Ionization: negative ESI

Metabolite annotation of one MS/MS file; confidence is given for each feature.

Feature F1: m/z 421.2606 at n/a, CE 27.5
59.013:9 61.987:8 88.987:10 125.096:15[C8H13O-] 211.134:7[C12H19O3-] 233.155:75[C15H21O2- (C9H16O4 lost)] 277.217:8[C18H29O2- (C6H8O4 lost)] 331.192:10[C20H27O4- (C4H10O2 lost)] 331.264:5[C22H35O2- (C2H2O4 lost)] 349.201:19[C20H29O5- (C4H8O lost)] 385.239:6[C24H33O4- (2 H2O lost)] 403.250:100[C24H35O5- (H2O lost)] 404.253:13 421.263:20[C24H37O6- (precursor)]
Identity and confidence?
Likely formula C24H38O6 ([M-H]-, ion C24H37O6-). (p = 0.91)

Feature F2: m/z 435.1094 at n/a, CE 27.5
109.031:28 123.047:13 125.026:27 149.997:17 151.042:54 153.021:15 168.006:27[C7H4O5-•] 177.019:22[C9H5O4-] 189.019:48 190.027:11[C10H6O4-•] 217.014:33 219.030:12[C11H7O5-] 273.077:24[C15H13O5- (C9H6O3 lost)] 341.067:100[C18H13O7- (C6H6O lost)]
Best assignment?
Likely formula C24H20O8 ([M-H]-, ion C24H19O8-). Class: Flavonoids. (p = 0.96).
Candidates for C24H20O8 [M-H]-, with the chance of each: O=C1CC(c2ccc(O)cc2)c2c(O)cc3c(c2O1)CC(O)C(c1ccc(O)c(O)c1)O3 (in silico) (0.09); O=C1CC(c2ccc(O)cc2)c2c(cc(O)c3c2OC(c2ccc(O)c(O)c2)C(O)C3)O1 (0.08); something else (0.83)

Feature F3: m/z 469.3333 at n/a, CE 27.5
393.317:1 439.322:60[C29H43O3- (CH2O lost)] 440.326:8 469.333:100[C30H45O4- (precursor)]
Annotation?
The ion is C30H45O4-. (p = 0.98)

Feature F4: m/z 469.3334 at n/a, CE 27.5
377.286:1[C27H37O- (C3H8O3 lost)] 393.316:1[C28H41O- (C2H4O3 lost)] 423.328:1[C29H43O2- (CH2O2 lost)] 469.333:100[C30H45O4- (precursor)]
What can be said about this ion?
The ion is C30H45O4-. (p = 1.00)

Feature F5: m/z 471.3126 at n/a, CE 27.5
71.046:1 71.051:2[C4H7O-] 83.051:1 109.067:1 205.159:1 207.105:1 351.270:1 369.282:1 397.274:2[C26H37O3- (C3H6O2 lost)] 409.313:1 427.323:40[C28H43O3- (CO2 lost)] 428.327:5 441.303:1 471.312:100[C29H43O5- (precursor)]
What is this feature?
The ion is C29H43O5-. (p = 1.00)

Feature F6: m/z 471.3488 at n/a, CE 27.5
59.013:1 60.992:2 391.302:2[C28H39O- (C2H8O3 lost)] 407.333:16[C29H43O- (CH2O2 + H2O lost)] 408.337:2 409.312:2[C28H41O2- (C2H6O2 lost)] 411.329:3 425.269:3 425.345:3 427.362:2 441.302:12[C28H41O4- (C2H6 lost)] 442.305:2 453.338:2[C30H45O3- (H2O lost)] 471.348:100[C30H47O4- (precursor)]
Which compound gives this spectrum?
The ion is C30H47O4-. Class: Prenol lipids. (p = 1.00)

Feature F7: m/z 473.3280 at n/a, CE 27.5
59.013:2 61.987:1 71.049:1 371.261:1 383.260:1[C25H35O3- (C4H10O2 lost)] 389.271:2[C24H37O4- (C5H8O lost)] 401.270:1[C25H37O4- (C4H8O lost)] 455.318:1[C29H43O4- (H2O lost)] 473.328:100[C29H45O5- (precursor)]
Identity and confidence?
The ion is C29H45O5-. (p = 0.97)

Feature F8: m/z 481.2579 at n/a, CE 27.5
78.958:54 96.969:5 152.995:61[C3H6O5P-] 171.006:17[C3H8O6P-] 227.033:4 245.043:100[C6H14O8P-] 246.047:3 253.217:67[C16H29O2-] 254.219:5 481.258:56[C22H42O9P- (precursor)]
What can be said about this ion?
Level 3: LPG 16:1 | C22H43O9P | [M-H]-. Double-bond position and branching are not determined.

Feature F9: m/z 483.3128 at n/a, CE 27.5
59.013:1 271.025:1 300.029:1 301.035:1 407.297:1 435.290:1 437.308:1 447.091:1 453.302:34[C29H41O4- (CH2O lost)] 454.305:5 483.313:100[C30H43O5- (precursor)]
Best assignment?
The ion is C30H43O5-. (p = 0.99)

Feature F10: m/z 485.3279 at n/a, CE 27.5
409.312:1[C28H41O2- (C2H4O3 lost)] 437.306:2[C29H41O3- (CH4O2 lost)] 438.309:1 455.317:8[C29H43O4- (CH2O lost)] 456.321:1 485.328:100[C30H45O5- (precursor)]
What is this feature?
The ion is C30H45O5-. (p = 1.00)

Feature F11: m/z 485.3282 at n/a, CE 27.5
409.311:1 437.307:2[C29H41O3- (CH4O2 lost)] 455.318:46[C29H43O4- (CH2O lost)] 456.321:8 485.328:100[C30H45O5- (precursor)]
Best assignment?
The ion is C30H45O5-. (p = 1.00)

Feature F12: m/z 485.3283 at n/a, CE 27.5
60.992:1 337.255:1[C24H33O- (C6H12O4 lost)] 349.254:1[C25H33O- (C5H12O4 lost)] 367.264:1[C25H35O2- (C5H10O3 lost)] 377.285:2[C27H37O- (C3H8O4 lost)] 391.301:1[C28H39O- (C2H6O4 lost)] 393.318:2[C28H41O- (C2H4O4 lost)] 407.296:1[C28H39O2- (C2H6O3 lost)] 421.314:1 423.329:2 437.307:1[C29H41O3- (CH4O2 lost)] 455.317:1[C29H43O4- (CH2O lost)] 467.317:1[C30H43O4- (H2O lost)] 485.328:100[C30H45O5- (precursor)]
Annotation?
The ion is C30H45O5-. (p = 0.97)
